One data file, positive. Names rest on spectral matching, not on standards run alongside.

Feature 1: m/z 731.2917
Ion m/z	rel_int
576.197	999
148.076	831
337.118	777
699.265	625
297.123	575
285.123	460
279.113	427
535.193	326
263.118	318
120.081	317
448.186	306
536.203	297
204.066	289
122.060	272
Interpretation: C38H43N4O11+; most likely C38H42N4O11 as [M+H]+. No structure assigned. Likely class: Tetrapyrroles and derivatives. Energy setting: 27.5.
Structure candidates for C38H42N4O11 [M+H]+, most likely first: C=CC1=C(C)C(Cc2[nH]c(C3c4[nH]c(Cc5[nH]c(C=O)c(C)c5CCOC(=O)CC(=O)O)c(C)c4C(=O)C3C(=O)OC)c(CCC(=O)O)c2C)NC1=O (in silico), p=0.07; C=CC1=C(C)C(Cc2[nH]c(C3c4[nH]c(Cc5[nH]c(C=O)c(C)c5CCOC(=O)CC(=O)OC)c(C)c4C(=O)C3C(=O)O)c(CCC(=O)O)c2C)NC1=O (in silico), p=0.04; other, p=0.89
Assigned peaks: 120.081 = C8H10N+; 122.060 = C7H8NO+; 148.076 = C9H10NO+; 204.066 = C11H10NO3+; 263.118 = C17H15N2O+; 279.113 = C17H15N2O2+; 285.123 = C16H17N2O3+; 297.123 = C17H17N2O3+; 337.118 = C19H17N2O4+; 448.186 = C25H26N3O5+; 535.193 = C25H31N2O11+ (loss of C13H12N2); 536.203 = C28H30N3O8+ (loss of C10H13NO3); 576.197 = C30H30N3O9+ (loss of C8H13NO2); 699.265 = C37H39N4O10+ (loss of CH4O)

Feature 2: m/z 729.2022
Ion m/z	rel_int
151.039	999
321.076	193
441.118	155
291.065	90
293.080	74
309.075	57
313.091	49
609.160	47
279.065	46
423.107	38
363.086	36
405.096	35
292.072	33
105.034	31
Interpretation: C35H37O17+; most likely C35H36O17 as [M+H]+. No structure assigned. Likely class: Flavonoids. Energy setting: 27.5.
Assigned peaks: 151.039 = C8H7O3+; 279.065 = C17H11O4+; 291.065 = C18H11O4+; 293.080 = C18H13O4+; 309.075 = C18H13O5+; 313.091 = C14H17O8+; 321.076 = C19H13O5+; 441.118 = C23H21O9+; 609.160 = C31H29O13+ (loss of C4H8O4)

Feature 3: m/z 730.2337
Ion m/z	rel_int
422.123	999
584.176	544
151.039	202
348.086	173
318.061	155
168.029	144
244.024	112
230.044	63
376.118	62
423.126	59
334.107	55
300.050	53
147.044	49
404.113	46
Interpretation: C35H40NO16+; most likely C35H39NO16 as [M+H]+. No structure assigned. Energy setting: 27.5.
Assigned peaks: 147.044 = C9H7O2+; 151.039 = C8H7O3+; 168.029 = C7H6NO4+; 230.044 = C12H8NO4+; 300.050 = C15H10NO6+; 318.061 = C15H12NO7+; 334.107 = C20H16NO4+; 348.086 = C20H14NO5+; 376.118 = C22H18NO5+; 404.113 = C23H18NO6+; 422.123 = C23H20NO7+; 584.176 = C29H30NO12+ (loss of C6H10O4)

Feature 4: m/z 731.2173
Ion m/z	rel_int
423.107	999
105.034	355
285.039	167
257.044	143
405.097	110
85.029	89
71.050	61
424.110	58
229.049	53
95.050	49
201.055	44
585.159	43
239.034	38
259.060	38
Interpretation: C35H39O17+; most likely C35H38O17 as [M+H]+. No structure assigned. Energy setting: 27.5.
Assigned peaks: 71.050 = C4H7O+; 85.029 = C4H5O2+; 95.050 = C6H7O+; 105.034 = C7H5O+; 201.055 = C12H9O3+; 229.049 = C13H9O4+; 257.044 = C14H9O5+; 285.039 = C15H9O6+; 405.097 = C23H17O7+; 423.107 = C23H19O8+; 585.159 = C29H29O13+ (loss of C6H10O4)

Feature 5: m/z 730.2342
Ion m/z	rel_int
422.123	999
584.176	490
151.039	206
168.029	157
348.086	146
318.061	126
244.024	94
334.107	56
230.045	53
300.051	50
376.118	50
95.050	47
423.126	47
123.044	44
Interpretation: C35H40NO16+; most likely C35H39NO16 as [M+H]+. No structure assigned. Energy setting: 27.5.
Assigned peaks: 95.050 = C6H7O+; 123.044 = C7H7O2+; 151.039 = C8H7O3+; 168.029 = C7H6NO4+; 230.045 = C12H8NO4+; 300.051 = C15H10NO6+; 318.061 = C15H12NO7+; 334.107 = C20H16NO4+; 348.086 = C20H14NO5+; 376.118 = C22H18NO5+; 422.123 = C23H20NO7+; 584.176 = C29H30NO12+ (loss of C6H10O4)

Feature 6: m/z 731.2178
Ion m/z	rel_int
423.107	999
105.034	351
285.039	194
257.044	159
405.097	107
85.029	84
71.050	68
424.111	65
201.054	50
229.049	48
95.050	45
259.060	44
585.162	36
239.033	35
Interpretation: C35H39O17+; most likely C35H38O17 as [M+H]+. No structure assigned. Energy setting: 27.5.
Assigned peaks: 71.050 = C4H7O+; 85.029 = C4H5O2+; 95.050 = C6H7O+; 105.034 = C7H5O+; 201.054 = C12H9O3+; 229.049 = C13H9O4+; 257.044 = C14H9O5+; 259.060 = C14H11O5+; 285.039 = C15H9O6+; 405.097 = C23H17O7+; 423.107 = C23H19O8+

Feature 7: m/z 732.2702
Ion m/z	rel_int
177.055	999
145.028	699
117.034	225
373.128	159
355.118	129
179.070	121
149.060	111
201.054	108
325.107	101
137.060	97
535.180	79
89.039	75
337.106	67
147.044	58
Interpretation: C32H46NO18+; most likely C32H42O18 as [M+NH4]+. No structure assigned. Energy setting: 27.5.
Assigned peaks: 89.039 = C7H5+; 117.034 = C8H5O+; 137.060 = C8H9O2+; 145.028 = C9H5O2+; 147.044 = C9H7O2+; 149.060 = C9H9O2+; 177.055 = C10H9O3+; 179.070 = C10H11O3+; 201.054 = C12H9O3+; 325.107 = C19H17O5+; 337.106 = C20H17O5+; 355.118 = C20H19O6+; 373.128 = C20H21O7+

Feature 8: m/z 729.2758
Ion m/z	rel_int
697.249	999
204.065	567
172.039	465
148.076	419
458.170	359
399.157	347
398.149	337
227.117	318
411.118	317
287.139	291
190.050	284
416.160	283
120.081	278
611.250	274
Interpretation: Level 3: C38H40N4O11 | [M+H]+ | Sao-PxB or isomer | Cc1c(C=C2NC(=O)C(C=C)=C2C)[nH]c(C2c3[nH]c(Cc4[nH]c(C=O)c(C)c4CCOC(=O)CC(=O)O)c(C)c3C(=O)C2C(=O)OC)c1CCC(=O)O. Energy setting: 27.5.
Assigned peaks: 148.076 = C9H10NO+; 172.039 = C10H6NO2+; 190.050 = C10H8NO3+; 204.065 = C11H10NO3+; 227.117 = C14H15N2O+; 287.139 = C16H19N2O3+; 398.149 = C21H22N2O6+•; 399.157 = C24H21N3O3+•; 411.118 = C21H19N2O7+; 416.160 = C24H22N3O4+; 458.170 = C26H24N3O5+; 697.249 = C37H37N4O10+ (loss of CH4O)

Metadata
Species named by the depositors: Scutellaria barbata
Instrument: Q Exactive
Title: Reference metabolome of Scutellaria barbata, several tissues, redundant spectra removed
